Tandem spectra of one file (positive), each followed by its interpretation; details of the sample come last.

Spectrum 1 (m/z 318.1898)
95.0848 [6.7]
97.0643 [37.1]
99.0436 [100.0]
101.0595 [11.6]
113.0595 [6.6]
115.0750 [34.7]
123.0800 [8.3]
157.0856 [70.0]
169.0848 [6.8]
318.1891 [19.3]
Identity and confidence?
C15H28NO6+; most likely C15H24O6 as [M+NH4]+. No structure assigned. Estimated probability 0.93. Elutes at 746 s.
Peaks: m/z 318.1891 C15H28NO6+ precursor; m/z 169.0848 C9H13O3+ (C6H15NO3 lost); m/z 157.0856 C8H13O3+ (C7H15NO3 lost); m/z 123.0800 C8H11O+ (C7H17NO5 lost); m/z 115.0750 C6H11O2+; m/z 113.0595 C6H9O2+; m/z 101.0595 C5H9O2+; m/z 99.0436 C5H7O2+; m/z 97.0643 C6H9O+; m/z 95.0848 C7H11+

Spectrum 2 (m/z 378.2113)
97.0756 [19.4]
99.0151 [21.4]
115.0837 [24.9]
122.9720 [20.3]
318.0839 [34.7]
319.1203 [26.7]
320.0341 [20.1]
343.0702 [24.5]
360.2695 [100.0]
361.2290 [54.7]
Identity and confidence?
No annotation. Elutes at 769 s.

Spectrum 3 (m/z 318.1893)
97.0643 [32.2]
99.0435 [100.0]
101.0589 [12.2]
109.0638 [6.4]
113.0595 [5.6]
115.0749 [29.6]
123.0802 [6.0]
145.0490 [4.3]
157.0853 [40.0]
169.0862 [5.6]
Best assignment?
C15H28NO6+; most likely C15H24O6 as [M+NH4]+. No structure assigned. Estimated probability 0.92. Elutes at 759 s.
Peaks: m/z 169.0862 C9H13O3+ (C6H15NO3 lost); m/z 157.0853 C8H13O3+ (C7H15NO3 lost); m/z 145.0490 C6H9O4+ (C9H19NO2 lost); m/z 123.0802 C8H11O+ (C7H17NO5 lost); m/z 115.0749 C6H11O2+; m/z 113.0595 C6H9O2+; m/z 109.0638 C7H9O+; m/z 101.0589 C5H9O2+; m/z 99.0435 C5H7O2+; m/z 97.0643 C6H9O+

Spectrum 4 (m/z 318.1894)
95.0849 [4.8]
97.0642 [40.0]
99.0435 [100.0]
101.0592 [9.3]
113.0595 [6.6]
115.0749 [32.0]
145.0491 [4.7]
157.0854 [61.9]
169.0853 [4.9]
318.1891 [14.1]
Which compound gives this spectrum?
C15H28NO6+; most likely C15H24O6 as [M+NH4]+. No structure assigned. Estimated probability 0.93. Elutes at 736 s.
Peaks: m/z 318.1891 C15H28NO6+ precursor; m/z 169.0853 C9H13O3+ (C6H15NO3 lost); m/z 157.0854 C8H13O3+ (C7H15NO3 lost); m/z 145.0491 C6H9O4+ (C9H19NO2 lost); m/z 115.0749 C6H11O2+; m/z 113.0595 C6H9O2+; m/z 101.0592 C5H9O2+; m/z 99.0435 C5H7O2+; m/z 97.0642 C6H9O+; m/z 95.0849 C7H11+

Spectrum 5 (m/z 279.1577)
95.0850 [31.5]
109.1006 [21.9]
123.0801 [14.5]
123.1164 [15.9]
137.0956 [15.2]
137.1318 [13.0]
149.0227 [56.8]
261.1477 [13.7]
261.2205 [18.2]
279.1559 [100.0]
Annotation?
C16H23O4+; most likely C16H22O4 as [M+H]+. No structure assigned. Estimated probability 0.82. Elutes at 763 s.
Peaks: m/z 279.1559 C16H23O4+ precursor; m/z 261.1477 C16H21O3+ (H2O lost); m/z 149.0227 C8H5O3+ (C8H18O lost); m/z 137.1318 C10H17+ (C6H6O4 lost); m/z 137.0956 C9H13O+ (C7H10O3 lost); m/z 123.1164 C9H15+ (C7H8O4 lost); m/z 123.0801 C8H11O+ (C8H12O3 lost); m/z 109.1006 C8H13+ (C8H10O4 lost); m/z 95.0850 C7H11+ (C9H12O4 lost)
Structure candidates for C16H22O4 [M+H]+, most likely first: 10-prop-2-ynoyloxydecyl prop-2-ynoate, C#CC(=O)OCCCCCCCCCCOC(=O)C#C, p=0.06; Dibutyl phthalate, CCCCOC(=O)c1ccccc1C(=O)OCCCC, p=0.04; bis(prop-1-ynyl) decanedioate, CC#COC(=O)CCCCCCCCC(=O)OC#CC, p=0.03; something else, p=0.87

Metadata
Mass spectrometer: LTQ Velos ETD
Study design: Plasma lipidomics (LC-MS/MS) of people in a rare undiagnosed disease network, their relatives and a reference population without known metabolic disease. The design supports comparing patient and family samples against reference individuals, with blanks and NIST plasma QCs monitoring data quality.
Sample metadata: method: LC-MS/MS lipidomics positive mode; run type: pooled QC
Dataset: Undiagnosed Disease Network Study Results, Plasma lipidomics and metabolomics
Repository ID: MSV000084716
